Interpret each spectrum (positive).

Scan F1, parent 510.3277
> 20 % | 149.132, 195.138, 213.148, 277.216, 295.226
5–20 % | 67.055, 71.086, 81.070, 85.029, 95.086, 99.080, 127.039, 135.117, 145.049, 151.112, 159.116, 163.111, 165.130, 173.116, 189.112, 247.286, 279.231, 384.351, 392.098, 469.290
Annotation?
Likely formula C24H44O10 ([M+NH4]+, ion C24H48NO10+). Confidence 0.94. Eluted at 333 s.
Assigned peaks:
- m/z 67.055 C5H7+
- m/z 71.086 C5H11+
- m/z 81.070 C6H9+
- m/z 85.029 C4H5O2+
- m/z 95.086 C7H11+
- m/z 99.080 C6H11O+
- m/z 127.039 C6H7O3+
- m/z 135.117 C10H15+
- m/z 145.049 C6H9O4+
- m/z 149.132 C11H17+
- m/z 151.112 C10H15O+
- m/z 159.116 C12H15+
- m/z 173.116 C9H17O3+
- m/z 189.112 C9H17O4+
- m/z 195.138 C12H19O2+
- m/z 213.148 C12H21O3+
- m/z 277.216 C18H29O2+
- m/z 279.231 C18H31O2+

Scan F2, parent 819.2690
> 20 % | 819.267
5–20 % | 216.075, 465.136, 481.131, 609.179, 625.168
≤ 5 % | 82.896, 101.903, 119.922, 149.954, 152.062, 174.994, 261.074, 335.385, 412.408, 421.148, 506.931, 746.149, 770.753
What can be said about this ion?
No annotation. Eluted at 337 s.

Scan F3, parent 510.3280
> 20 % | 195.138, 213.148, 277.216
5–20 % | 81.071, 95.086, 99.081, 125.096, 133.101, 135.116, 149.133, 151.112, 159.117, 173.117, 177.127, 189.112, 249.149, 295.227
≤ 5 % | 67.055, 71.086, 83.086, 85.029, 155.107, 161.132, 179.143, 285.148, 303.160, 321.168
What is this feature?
Likely formula C24H44O10 ([M+NH4]+, ion C24H48NO10+). Confidence 0.96. Eluted at 338 s.
Assigned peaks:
- m/z 67.055 C5H7+
- m/z 81.071 C6H9+
- m/z 83.086 C6H11+
- m/z 85.029 C4H5O2+
- m/z 95.086 C7H11+
- m/z 99.081 C6H11O+
- m/z 125.096 C8H13O+
- m/z 133.101 C10H13+
- m/z 135.116 C10H15+
- m/z 149.133 C11H17+
- m/z 151.112 C10H15O+
- m/z 155.107 C9H15O2+
- m/z 159.117 C12H15+
- m/z 161.132 C12H17+
- m/z 173.117 C9H17O3+
- m/z 177.127 C12H17O+
- m/z 179.143 C12H19O+
- m/z 189.112 C9H17O4+
- m/z 195.138 C12H19O2+
- m/z 213.148 C12H21O3+
- m/z 249.149 C15H21O3+
- m/z 277.216 C18H29O2+

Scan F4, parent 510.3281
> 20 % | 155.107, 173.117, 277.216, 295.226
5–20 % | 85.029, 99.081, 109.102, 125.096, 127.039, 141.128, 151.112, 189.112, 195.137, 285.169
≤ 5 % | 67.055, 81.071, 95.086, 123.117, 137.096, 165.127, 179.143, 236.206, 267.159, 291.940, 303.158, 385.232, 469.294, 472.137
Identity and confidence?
Likely formula C24H44O10 ([M+NH4]+, ion C24H48NO10+). Confidence 0.92. Eluted at 340 s.
Assigned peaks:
- m/z 67.055 C5H7+
- m/z 81.071 C6H9+
- m/z 85.029 C4H5O2+
- m/z 95.086 C7H11+
- m/z 99.081 C6H11O+
- m/z 109.102 C8H13+
- m/z 123.117 C9H15+
- m/z 125.096 C8H13O+
- m/z 127.039 C6H7O3+
- m/z 137.096 C9H13O+
- m/z 141.128 C9H17O+
- m/z 151.112 C10H15O+
- m/z 155.107 C9H15O2+
- m/z 165.127 C11H17O+
- m/z 173.117 C9H17O3+
- m/z 189.112 C9H17O4+
- m/z 195.137 C12H19O2+
- m/z 267.159 C15H23O4+
- m/z 277.216 C18H29O2+

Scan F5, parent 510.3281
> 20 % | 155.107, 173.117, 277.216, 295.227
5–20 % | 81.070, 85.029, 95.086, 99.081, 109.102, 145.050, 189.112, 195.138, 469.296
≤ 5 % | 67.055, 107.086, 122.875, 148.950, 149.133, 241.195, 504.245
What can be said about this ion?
Likely formula C24H44O10 ([M+NH4]+, ion C24H48NO10+). Confidence 0.93. Eluted at 341 s.
Assigned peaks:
- m/z 81.070 C6H9+
- m/z 85.029 C4H5O2+
- m/z 95.086 C7H11+
- m/z 99.081 C6H11O+
- m/z 109.102 C8H13+
- m/z 145.050 C6H9O4+
- m/z 155.107 C9H15O2+
- m/z 173.117 C9H17O3+
- m/z 189.112 C9H17O4+
- m/z 195.138 C12H19O2+
- m/z 277.216 C18H29O2+

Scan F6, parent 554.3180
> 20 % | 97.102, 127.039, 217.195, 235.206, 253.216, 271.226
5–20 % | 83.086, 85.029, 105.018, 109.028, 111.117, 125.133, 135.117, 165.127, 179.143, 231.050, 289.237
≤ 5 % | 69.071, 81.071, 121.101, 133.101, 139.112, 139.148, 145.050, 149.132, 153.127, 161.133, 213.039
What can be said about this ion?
Likely formula C25H44O12 ([M+NH4]+, ion C25H48NO12+). Confidence 0.99. Eluted at 341 s.
Assigned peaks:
- m/z 69.071 C5H9+
- m/z 83.086 C6H11+
- m/z 85.029 C4H5O2+
- m/z 97.102 C7H13+
- m/z 105.018 C3H5O4+
- m/z 109.028 C6H5O2+
- m/z 111.117 C8H15+
- m/z 125.133 C9H17+
- m/z 127.039 C6H7O3+
- m/z 135.117 C10H15+
- m/z 139.112 C9H15O+
- m/z 139.148 C10H19+
- m/z 145.050 C6H9O4+
- m/z 149.132 C11H17+
- m/z 153.127 C10H17O+
- m/z 161.133 C12H17+
- m/z 165.127 C11H17O+
- m/z 179.143 C12H19O+
- m/z 217.195 C16H25+
- m/z 231.050 C9H11O7+
- m/z 235.206 C16H27O+
- m/z 253.216 C16H29O2+
- m/z 271.226 C16H31O3+
- m/z 289.237 C16H33O4+

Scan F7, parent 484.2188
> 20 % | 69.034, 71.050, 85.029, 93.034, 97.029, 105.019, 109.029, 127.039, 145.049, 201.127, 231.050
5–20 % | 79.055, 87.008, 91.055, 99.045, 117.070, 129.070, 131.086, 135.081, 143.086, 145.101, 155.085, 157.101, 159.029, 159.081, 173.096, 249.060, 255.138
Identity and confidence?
Likely formula C23H30O10 ([M+NH4]+, ion C23H34NO10+). Confidence 0.99. Eluted at 345 s.
Assigned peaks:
- m/z 69.034 C4H5O+
- m/z 71.050 C4H7O+
- m/z 79.055 C6H7+
- m/z 85.029 C4H5O2+
- m/z 87.008 C3H3O3+
- m/z 91.055 C7H7+
- m/z 93.034 C6H5O+
- m/z 97.029 C5H5O2+
- m/z 99.045 C5H7O2+
- m/z 105.019 C3H5O4+
- m/z 109.029 C6H5O2+
- m/z 117.070 C9H9+
- m/z 127.039 C6H7O3+
- m/z 129.070 C10H9+
- m/z 131.086 C10H11+
- m/z 135.081 C9H11O+
- m/z 143.086 C11H11+
- m/z 145.049 C6H9O4+
- m/z 145.101 C11H13+
- m/z 155.085 C12H11+
- m/z 157.101 C12H13+
- m/z 159.029 C6H7O5+
- m/z 159.081 C11H11O+
- m/z 173.096 C12H13O+
- m/z 201.127 C14H17O+
- m/z 231.050 C9H11O7+
- m/z 249.060 C9H13O8+
- m/z 255.138 C17H19O2+

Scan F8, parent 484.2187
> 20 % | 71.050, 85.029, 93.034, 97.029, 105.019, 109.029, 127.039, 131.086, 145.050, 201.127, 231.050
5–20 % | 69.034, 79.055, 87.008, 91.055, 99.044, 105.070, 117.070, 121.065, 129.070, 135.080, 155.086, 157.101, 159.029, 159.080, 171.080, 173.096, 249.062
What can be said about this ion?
Likely formula C23H30O10 ([M+NH4]+, ion C23H34NO10+). Confidence 0.99. Eluted at 346 s.
Assigned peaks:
- m/z 69.034 C4H5O+
- m/z 71.050 C4H7O+
- m/z 79.055 C6H7+
- m/z 85.029 C4H5O2+
- m/z 87.008 C3H3O3+
- m/z 91.055 C7H7+
- m/z 93.034 C6H5O+
- m/z 97.029 C5H5O2+
- m/z 99.044 C5H7O2+
- m/z 105.019 C3H5O4+
- m/z 105.070 C8H9+
- m/z 109.029 C6H5O2+
- m/z 117.070 C9H9+
- m/z 121.065 C8H9O+
- m/z 127.039 C6H7O3+
- m/z 129.070 C10H9+
- m/z 131.086 C10H11+
- m/z 135.080 C9H11O+
- m/z 145.050 C6H9O4+
- m/z 155.086 C12H11+
- m/z 157.101 C12H13+
- m/z 159.029 C6H7O5+
- m/z 159.080 C11H11O+
- m/z 171.080 C12H11O+
- m/z 173.096 C12H13O+
- m/z 201.127 C14H17O+
- m/z 231.050 C9H11O7+
- m/z 249.062 C9H13O8+

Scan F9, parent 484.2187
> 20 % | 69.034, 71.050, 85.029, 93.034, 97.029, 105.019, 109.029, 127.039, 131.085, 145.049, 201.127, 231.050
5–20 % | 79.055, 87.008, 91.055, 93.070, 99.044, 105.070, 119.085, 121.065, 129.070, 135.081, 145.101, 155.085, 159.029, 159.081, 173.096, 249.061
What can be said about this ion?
Likely formula C23H30O10 ([M+NH4]+, ion C23H34NO10+). Confidence 0.99. Eluted at 349 s.
Assigned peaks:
- m/z 69.034 C4H5O+
- m/z 71.050 C4H7O+
- m/z 79.055 C6H7+
- m/z 85.029 C4H5O2+
- m/z 87.008 C3H3O3+
- m/z 91.055 C7H7+
- m/z 93.034 C6H5O+
- m/z 93.070 C7H9+
- m/z 97.029 C5H5O2+
- m/z 99.044 C5H7O2+
- m/z 105.019 C3H5O4+
- m/z 105.070 C8H9+
- m/z 109.029 C6H5O2+
- m/z 119.085 C9H11+
- m/z 121.065 C8H9O+
- m/z 127.039 C6H7O3+
- m/z 129.070 C10H9+
- m/z 131.085 C10H11+
- m/z 135.081 C9H11O+
- m/z 145.049 C6H9O4+
- m/z 145.101 C11H13+
- m/z 155.085 C12H11+
- m/z 159.029 C6H7O5+
- m/z 159.081 C11H11O+
- m/z 173.096 C12H13O+
- m/z 201.127 C14H17O+
- m/z 231.050 C9H11O7+
- m/z 249.061 C9H13O8+

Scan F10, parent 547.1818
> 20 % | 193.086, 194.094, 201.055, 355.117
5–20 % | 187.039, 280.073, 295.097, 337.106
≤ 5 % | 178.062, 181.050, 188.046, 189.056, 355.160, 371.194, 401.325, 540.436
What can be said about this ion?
Best ion formula, uncertain: C27H31O12+. Confidence 0.65. Eluted at 350 s.
Assigned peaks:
- m/z 181.050 C9H9O4+
- m/z 187.039 C11H7O3+
- m/z 193.086 C11H13O3+
- m/z 194.094 C11H14O3+•
- m/z 201.055 C12H9O3+
- m/z 280.073 C17H12O4+•
- m/z 295.097 C18H15O4+
- m/z 337.106 C20H17O5+
- m/z 355.117 C20H19O6+

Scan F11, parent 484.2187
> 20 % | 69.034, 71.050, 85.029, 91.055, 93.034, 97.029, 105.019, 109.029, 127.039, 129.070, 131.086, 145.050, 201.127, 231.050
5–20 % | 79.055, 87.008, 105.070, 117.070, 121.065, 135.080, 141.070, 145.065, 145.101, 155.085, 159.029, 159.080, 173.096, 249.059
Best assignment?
Likely formula C23H30O10 ([M+NH4]+, ion C23H34NO10+). Confidence 0.99. Eluted at 350 s.
Assigned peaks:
- m/z 69.034 C4H5O+
- m/z 71.050 C4H7O+
- m/z 79.055 C6H7+
- m/z 85.029 C4H5O2+
- m/z 87.008 C3H3O3+
- m/z 91.055 C7H7+
- m/z 93.034 C6H5O+
- m/z 97.029 C5H5O2+
- m/z 105.019 C3H5O4+
- m/z 105.070 C8H9+
- m/z 109.029 C6H5O2+
- m/z 117.070 C9H9+
- m/z 121.065 C8H9O+
- m/z 127.039 C6H7O3+
- m/z 129.070 C10H9+
- m/z 131.086 C10H11+
- m/z 135.080 C9H11O+
- m/z 141.070 C11H9+
- m/z 145.050 C6H9O4+
- m/z 145.065 C10H9O+
- m/z 145.101 C11H13+
- m/z 155.085 C12H11+
- m/z 159.029 C6H7O5+
- m/z 159.080 C11H11O+
- m/z 173.096 C12H13O+
- m/z 201.127 C14H17O+
- m/z 231.050 C9H11O7+
- m/z 249.059 C9H13O8+

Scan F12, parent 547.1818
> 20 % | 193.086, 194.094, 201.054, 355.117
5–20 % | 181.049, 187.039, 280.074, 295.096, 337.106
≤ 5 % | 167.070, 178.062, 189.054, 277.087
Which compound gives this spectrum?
Best ion formula, uncertain: C27H31O12+. Confidence 0.65. Eluted at 351 s.
Assigned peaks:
- m/z 181.049 C9H9O4+
- m/z 187.039 C11H7O3+
- m/z 193.086 C11H13O3+
- m/z 194.094 C11H14O3+•
- m/z 201.054 C12H9O3+
- m/z 295.096 C18H15O4+
- m/z 337.106 C20H17O5+
- m/z 355.117 C20H19O6+

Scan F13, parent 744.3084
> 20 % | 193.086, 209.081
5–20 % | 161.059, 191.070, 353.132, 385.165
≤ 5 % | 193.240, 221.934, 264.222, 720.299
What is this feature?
Likely formula C34H46O17 ([M+NH4]+, ion C34H50NO17+). Confidence 0.95. Eluted at 351 s.
Assigned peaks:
- m/z 161.059 C10H9O2+
- m/z 191.070 C11H11O3+
- m/z 193.086 C11H13O3+
- m/z 209.081 C11H13O4+
- m/z 353.132 C28H17+
- m/z 385.165 C22H25O6+
Candidates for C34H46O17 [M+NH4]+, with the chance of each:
- COc1cc(C=CCOCC=Cc2cc(OC)c(OC3OC(CO)C(O)C(O)C3O)c(OC)c2)cc(OC)c1OC1OC(CO)C(O)C(O)C1O 13%
- COc1cc(C=CCc2c(C=CCO)cc(OC)c(OC3OC(CO)C(O)C(O)C3O)c2OC)cc(OC)c1OC1OC(CO)C(O)C(O)C1O 9%
- not listed 78%

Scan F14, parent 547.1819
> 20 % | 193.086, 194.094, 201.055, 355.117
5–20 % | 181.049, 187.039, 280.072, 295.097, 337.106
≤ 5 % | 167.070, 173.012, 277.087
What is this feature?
Best ion formula, uncertain: C27H31O12+. Confidence 0.65. Eluted at 351 s.
Assigned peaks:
- m/z 167.070 C9H11O3+
- m/z 181.049 C9H9O4+
- m/z 187.039 C11H7O3+
- m/z 193.086 C11H13O3+
- m/z 194.094 C11H14O3+•
- m/z 201.055 C12H9O3+
- m/z 280.072 C17H12O4+•
- m/z 295.097 C18H15O4+
- m/z 337.106 C20H17O5+
- m/z 355.117 C20H19O6+

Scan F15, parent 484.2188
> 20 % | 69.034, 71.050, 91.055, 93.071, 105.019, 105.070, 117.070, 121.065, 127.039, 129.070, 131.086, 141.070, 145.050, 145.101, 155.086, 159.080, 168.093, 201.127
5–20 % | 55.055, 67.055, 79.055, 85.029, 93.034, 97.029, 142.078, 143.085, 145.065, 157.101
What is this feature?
Likely formula C23H30O10 ([M+NH4]+, ion C23H34NO10+). Confidence 0.96. Eluted at 352 s.
Assigned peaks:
- m/z 55.055 C4H7+
- m/z 67.055 C5H7+
- m/z 69.034 C4H5O+
- m/z 71.050 C4H7O+
- m/z 79.055 C6H7+
- m/z 85.029 C4H5O2+
- m/z 91.055 C7H7+
- m/z 93.034 C6H5O+
- m/z 93.071 C7H9+
- m/z 97.029 C5H5O2+
- m/z 105.019 C3H5O4+
- m/z 105.070 C8H9+
- m/z 117.070 C9H9+
- m/z 121.065 C8H9O+
- m/z 127.039 C6H7O3+
- m/z 129.070 C10H9+
- m/z 131.086 C10H11+
- m/z 141.070 C11H9+
- m/z 142.078 C11H10+•
- m/z 143.085 C11H11+
- m/z 145.050 C6H9O4+
- m/z 145.065 C10H9O+
- m/z 145.101 C11H13+
- m/z 155.086 C12H11+
- m/z 157.101 C12H13+
- m/z 159.080 C11H11O+
- m/z 168.093 C13H12+•
- m/z 201.127 C14H17O+

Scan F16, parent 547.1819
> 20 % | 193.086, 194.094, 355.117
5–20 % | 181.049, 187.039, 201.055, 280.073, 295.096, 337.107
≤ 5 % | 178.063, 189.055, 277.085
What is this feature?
Best ion formula, uncertain: C27H31O12+. Confidence 0.65. Eluted at 352 s.
Assigned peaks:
- m/z 181.049 C9H9O4+
- m/z 187.039 C11H7O3+
- m/z 189.055 C11H9O3+
- m/z 193.086 C11H13O3+
- m/z 194.094 C11H14O3+•
- m/z 201.055 C12H9O3+
- m/z 295.096 C18H15O4+
- m/z 337.107 C20H17O5+
- m/z 355.117 C20H19O6+

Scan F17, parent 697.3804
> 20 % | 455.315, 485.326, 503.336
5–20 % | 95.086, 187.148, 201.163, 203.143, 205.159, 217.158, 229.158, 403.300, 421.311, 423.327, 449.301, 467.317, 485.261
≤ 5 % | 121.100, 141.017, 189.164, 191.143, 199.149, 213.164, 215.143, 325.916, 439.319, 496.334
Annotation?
Likely formula C36H56O13 ([M+H]+, ion C36H57O13+). Confidence 0.99. Eluted at 356 s.
Assigned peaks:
- m/z 95.086 C7H11+
- m/z 141.017 C6H5O4+
- m/z 187.148 C14H19+
- m/z 201.163 C15H21+
- m/z 203.143 C14H19O+
- m/z 205.159 C14H21O+
- m/z 217.158 C15H21O+
- m/z 229.158 C16H21O+
- m/z 421.311 C29H41O2+
- m/z 423.327 C29H43O2+
- m/z 439.319 C29H43O3+
- m/z 455.315 C29H43O4+
- m/z 467.317 C30H43O4+
- m/z 485.261 C21H41O12+
- m/z 485.326 C30H45O5+
- m/z 503.336 C30H47O6+

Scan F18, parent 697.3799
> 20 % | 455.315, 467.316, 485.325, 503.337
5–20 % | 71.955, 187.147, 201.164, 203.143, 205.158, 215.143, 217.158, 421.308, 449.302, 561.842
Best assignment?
Likely formula C36H56O13 ([M+H]+, ion C36H57O13+). Confidence 0.99. Eluted at 357 s.
Assigned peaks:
- m/z 187.147 C14H19+
- m/z 201.164 C15H21+
- m/z 203.143 C14H19O+
- m/z 205.158 C14H21O+
- m/z 215.143 C15H19O+
- m/z 217.158 C15H21O+
- m/z 421.308 C29H41O2+
- m/z 455.315 C29H43O4+
- m/z 467.316 C30H43O4+
- m/z 485.325 C30H45O5+
- m/z 503.337 C30H47O6+

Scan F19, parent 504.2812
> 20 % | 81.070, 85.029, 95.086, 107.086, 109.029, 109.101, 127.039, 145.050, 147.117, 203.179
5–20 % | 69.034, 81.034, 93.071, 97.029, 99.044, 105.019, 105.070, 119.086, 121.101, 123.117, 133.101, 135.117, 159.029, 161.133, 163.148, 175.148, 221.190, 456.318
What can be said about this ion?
Likely formula C24H38O10 ([M+NH4]+, ion C24H42NO10+). Confidence 0.99. Eluted at 366 s.
Assigned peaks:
- m/z 69.034 C4H5O+
- m/z 81.034 C5H5O+
- m/z 81.070 C6H9+
- m/z 85.029 C4H5O2+
- m/z 93.071 C7H9+
- m/z 95.086 C7H11+
- m/z 97.029 C5H5O2+
- m/z 99.044 C5H7O2+
- m/z 105.019 C3H5O4+
- m/z 105.070 C8H9+
- m/z 107.086 C8H11+
- m/z 109.029 C6H5O2+
- m/z 109.101 C8H13+
- m/z 119.086 C9H11+
- m/z 121.101 C9H13+
- m/z 123.117 C9H15+
- m/z 127.039 C6H7O3+
- m/z 133.101 C10H13+
- m/z 135.117 C10H15+
- m/z 145.050 C6H9O4+
- m/z 147.117 C11H15+
- m/z 159.029 C6H7O5+
- m/z 161.133 C12H17+
- m/z 163.148 C12H19+
- m/z 175.148 C13H19+
- m/z 203.179 C15H23+
- m/z 221.190 C15H25O+

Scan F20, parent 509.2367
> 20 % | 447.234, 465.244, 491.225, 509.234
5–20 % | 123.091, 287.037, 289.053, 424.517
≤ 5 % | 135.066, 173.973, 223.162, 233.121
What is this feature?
Likely formula C24H38O10 ([M+Na]+, ion C24H38NaO10+). Confidence 0.94. Eluted at 366 s.
Assigned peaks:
- m/z 287.037 C9H12NaO9+
- m/z 289.053 C9H14NaO9+
- m/z 447.234 C23H36NaO7+ loss of CH2O3
- m/z 465.244 C23H38NaO8+ loss of CO2
- m/z 491.225 C24H36NaO9+ loss of H2O
- m/z 509.234 precursor

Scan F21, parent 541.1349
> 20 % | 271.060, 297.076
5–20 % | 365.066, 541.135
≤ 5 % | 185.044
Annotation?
Best ion formula, uncertain: C27H25O12+. Confidence 0.54. Eluted at 368 s.
Assigned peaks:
- m/z 185.044 C8H9O5+
- m/z 271.060 C15H11O5+
- m/z 297.076 C17H13O5+
- m/z 365.066 C20H13O7+
- m/z 541.135 precursor

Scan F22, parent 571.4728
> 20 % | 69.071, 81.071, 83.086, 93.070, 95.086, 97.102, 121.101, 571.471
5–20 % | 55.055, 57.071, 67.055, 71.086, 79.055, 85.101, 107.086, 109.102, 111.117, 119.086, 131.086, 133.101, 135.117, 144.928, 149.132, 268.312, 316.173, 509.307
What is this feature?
Ion formula C37H63O4+; adduct and structure open. Likely class: Glycerolipids. Confidence 0.99. Eluted at 378 s.
Assigned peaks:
- m/z 55.055 C4H7+
- m/z 57.071 C4H9+
- m/z 67.055 C5H7+
- m/z 69.071 C5H9+
- m/z 71.086 C5H11+
- m/z 79.055 C6H7+
- m/z 81.071 C6H9+
- m/z 83.086 C6H11+
- m/z 85.101 C6H13+
- m/z 93.070 C7H9+
- m/z 95.086 C7H11+
- m/z 97.102 C7H13+
- m/z 107.086 C8H11+
- m/z 109.102 C8H13+
- m/z 111.117 C8H15+
- m/z 119.086 C9H11+
- m/z 121.101 C9H13+
- m/z 131.086 C10H11+
- m/z 133.101 C10H13+
- m/z 135.117 C10H15+
- m/z 149.132 C11H17+
- m/z 571.471 precursor

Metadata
Species: Platycodon grandiflorus
Acquired on: Orbitrap Fusion
Setting: botanical garden, adult live plants
Material: flower
Title: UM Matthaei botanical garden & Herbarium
